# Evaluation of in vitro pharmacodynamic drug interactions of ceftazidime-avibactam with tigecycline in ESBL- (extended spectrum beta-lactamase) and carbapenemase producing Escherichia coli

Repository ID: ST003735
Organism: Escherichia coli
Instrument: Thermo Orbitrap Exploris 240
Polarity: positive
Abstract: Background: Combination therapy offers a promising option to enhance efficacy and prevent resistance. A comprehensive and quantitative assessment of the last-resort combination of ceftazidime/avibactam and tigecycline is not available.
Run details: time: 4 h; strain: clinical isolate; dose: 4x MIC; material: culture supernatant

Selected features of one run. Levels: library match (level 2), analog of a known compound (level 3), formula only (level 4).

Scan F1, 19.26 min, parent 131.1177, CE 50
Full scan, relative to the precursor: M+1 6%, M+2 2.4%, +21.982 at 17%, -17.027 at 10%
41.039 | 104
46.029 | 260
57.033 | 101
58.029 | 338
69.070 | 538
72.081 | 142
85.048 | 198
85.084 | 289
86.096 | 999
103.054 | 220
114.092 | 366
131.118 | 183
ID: Ion C6H15N2O+, likely [M+H]+ of C6H14N2O; structure open. Class: Carboxylic acids and derivatives. Estimated probability 0.97.
Ranked candidates for C6H14N2O [M+H]+: N-(5-aminopentyl)formamide, NCCCCCNC=O, p=45%; other, p=55%
Peak formulas, by exact mass: m/z 41.039 C3H5+; m/z 46.029 CH4NO+; m/z 57.033 C3H5O+; m/z 58.029 C2H4NO+; m/z 69.070 C5H9+; m/z 72.081 C4H10N+; m/z 86.096 C5H12N+; m/z 114.092 C6H12NO+; m/z 131.118 C6H15N2O+ precursor

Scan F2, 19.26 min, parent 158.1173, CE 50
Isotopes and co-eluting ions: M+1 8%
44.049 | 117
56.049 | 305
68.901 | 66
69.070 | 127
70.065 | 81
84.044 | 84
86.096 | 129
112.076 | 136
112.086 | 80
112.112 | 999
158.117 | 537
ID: Ion C8H16NO2+, likely [M+H]+ of C8H15NO2; structure open. Class: Carboxylic acids and derivatives. Estimated probability 0.85.
Ranked candidates for C8H15NO2 [M+H]+: 2-(ethenylamino)-4-methylpentanoic acid, C=CNC(CC(C)C)C(=O)O, p=19%; 2-methyl-4-(2-methylpropyl)-1,3-oxazolidin-5-one, CC(C)CC1NC(C)OC1=O, p=9%; 2-(pentylideneamino)propanoic acid, CCCCC=NC(C)C(=O)O, p=6%; C=CNC(C(=O)O)C(C)CC (in silico), p=5%; other, p=61%
Peak formulas, by exact mass: m/z 44.049 C2H6N+; m/z 56.049 C3H6N+; m/z 69.070 C5H9+; m/z 70.065 C4H8N+; m/z 84.044 C4H6NO+; m/z 86.096 C5H12N+; m/z 112.076 C6H10NO+; m/z 112.112 C7H14N+; m/z 158.117 C8H16NO2+ precursor

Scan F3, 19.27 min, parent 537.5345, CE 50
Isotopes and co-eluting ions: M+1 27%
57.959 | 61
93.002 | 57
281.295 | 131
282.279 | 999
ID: Ion formula C34H69N2O2+; adduct and structure open. Class: Fatty Acyls. Estimated probability 0.99.
Peak formulas, by exact mass: m/z 281.295 C18H37N2+; m/z 282.279 C18H36NO+

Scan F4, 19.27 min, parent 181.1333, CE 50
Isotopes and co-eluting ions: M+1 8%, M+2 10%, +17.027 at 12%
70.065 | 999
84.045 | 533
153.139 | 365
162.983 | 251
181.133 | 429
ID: Ion formula C10H17N2O+; adduct and structure open. Estimated probability 1.00.
Peak formulas, by exact mass: m/z 70.065 C4H8N+; m/z 84.045 C4H6NO+; m/z 153.139 C9H17N2+; m/z 181.133 C10H17N2O+ precursor

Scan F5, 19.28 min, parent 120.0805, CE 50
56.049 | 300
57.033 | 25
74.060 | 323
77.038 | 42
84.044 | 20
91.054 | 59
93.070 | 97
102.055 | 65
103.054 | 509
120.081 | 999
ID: Ion formula C8H10N+; adduct and structure open. Possibly formed in the source. Estimated probability 1.00.
Peak formulas, by exact mass: m/z 56.049 C3H6N+; m/z 77.038 C6H5+; m/z 91.054 C7H7+; m/z 93.070 C7H9+; m/z 103.054 C8H7+; m/z 120.081 C8H10N+ precursor

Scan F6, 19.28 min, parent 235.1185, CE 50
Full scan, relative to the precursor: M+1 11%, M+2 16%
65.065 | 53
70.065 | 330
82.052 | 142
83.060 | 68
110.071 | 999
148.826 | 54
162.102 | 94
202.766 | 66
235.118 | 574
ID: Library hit: Cyclo(his-pro); C11H14N4O2; [M+H]+; O=C1NC(Cc2cnc[nH]2)C(=O)N2CCCC12.
Peak formulas, by exact mass: m/z 70.065 C4H8N+; m/z 83.060 C4H7N2+; m/z 110.071 C5H8N3+; m/z 162.102 C9H12N3+; m/z 235.118 C11H15N4O2+ precursor

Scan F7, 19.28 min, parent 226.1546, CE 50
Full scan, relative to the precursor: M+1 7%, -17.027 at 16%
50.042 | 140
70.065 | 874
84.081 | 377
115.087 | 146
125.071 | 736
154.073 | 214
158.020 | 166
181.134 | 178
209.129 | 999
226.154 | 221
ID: Ion C11H20N3O2+, likely [M+H]+ of C11H19N3O2; structure open. Class: Carboxylic acids and derivatives. Estimated probability 0.81.
Ranked candidates for C11H19N3O2 [M+H]+: NCCCCC1NC(=O)C2CCCN2C1=O, p=30%; other, p=70%
Peak formulas, by exact mass: m/z 70.065 C4H8N+; m/z 84.081 C5H10N+; m/z 115.087 C5H11N2O+; m/z 125.071 C6H9N2O+; m/z 154.073 C7H10N2O2+•; m/z 181.134 C10H17N2O+; m/z 209.129 C11H17N2O2+; m/z 226.154 C11H20N3O2+ precursor

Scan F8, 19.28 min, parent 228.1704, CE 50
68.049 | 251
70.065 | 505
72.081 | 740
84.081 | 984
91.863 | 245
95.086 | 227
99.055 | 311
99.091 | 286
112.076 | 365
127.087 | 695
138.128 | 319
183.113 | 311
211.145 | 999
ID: Ion formula C11H22N3O2+; adduct and structure open. Estimated probability 0.97.
Peak formulas, by exact mass: m/z 68.049 C4H6N+; m/z 70.065 C4H8N+; m/z 72.081 C4H10N+; m/z 84.081 C5H10N+; m/z 95.086 C7H11+; m/z 99.055 C4H7N2O+; m/z 99.091 C5H11N2+; m/z 112.076 C6H10NO+; m/z 127.087 C6H11N2O+; m/z 138.128 C9H16N+; m/z 183.113 C9H15N2O2+; m/z 211.145 C11H19N2O2+

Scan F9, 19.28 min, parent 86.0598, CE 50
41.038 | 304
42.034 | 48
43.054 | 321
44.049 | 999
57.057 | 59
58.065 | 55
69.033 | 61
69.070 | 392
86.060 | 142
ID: Ion C4H8NO+, likely [M+H]+ of C4H7NO; structure open. Estimated probability 0.91.
Ranked candidates for C4H7NO [M+H]+: pyrrolidin-3-one, O=C1CCNC1, p=10%; 2-methylazetidin-3-one, CC1NCC1=O, p=3%; other, p=87%
Peak formulas, by exact mass: m/z 41.038 C3H5+; m/z 42.034 C2H4N+; m/z 43.054 C3H7+; m/z 44.049 C2H6N+; m/z 58.065 C3H8N+; m/z 69.033 C4H5O+; m/z 86.060 C4H8NO+ precursor

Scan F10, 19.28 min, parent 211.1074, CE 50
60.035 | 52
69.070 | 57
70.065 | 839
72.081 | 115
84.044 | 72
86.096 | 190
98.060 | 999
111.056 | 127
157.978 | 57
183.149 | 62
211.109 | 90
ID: Ion formula C10H15N2O3+; adduct and structure open. Estimated probability 0.99.
Ranked candidates for C10H14N2O3 [M+H]+: Cyclic-Pro-hyp, O=C1C2CC(O)CN2C(=O)C2CCCN12, p=10%; other, p=90%
Peak formulas, by exact mass: m/z 69.070 C5H9+; m/z 70.065 C4H8N+; m/z 72.081 C4H10N+; m/z 84.044 C4H6NO+; m/z 86.096 C5H12N+; m/z 98.060 C5H8NO+; m/z 111.056 C5H7N2O+; m/z 211.109 C10H15N2O3+ precursor

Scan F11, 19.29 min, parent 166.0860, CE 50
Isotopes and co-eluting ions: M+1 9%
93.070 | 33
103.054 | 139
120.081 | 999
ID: Phenylalanine, C9H11NO2, [M+H]+, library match (level 2). SMILES NC(Cc1ccccc1)C(=O)O.
Peak formulas, by exact mass: m/z 93.070 C7H9+; m/z 103.054 C8H7+; m/z 120.081 C8H10N+

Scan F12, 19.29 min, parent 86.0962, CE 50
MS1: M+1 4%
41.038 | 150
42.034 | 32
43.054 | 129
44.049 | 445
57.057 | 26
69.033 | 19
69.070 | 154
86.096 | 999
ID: Ion formula C5H12N+; adduct and structure open. Possibly formed in the source. Estimated probability 1.00.
Peak formulas, by exact mass: m/z 41.038 C3H5+; m/z 42.034 C2H4N+; m/z 43.054 C3H7+; m/z 44.049 C2H6N+; m/z 69.070 C5H9+; m/z 86.096 C5H12N+ precursor
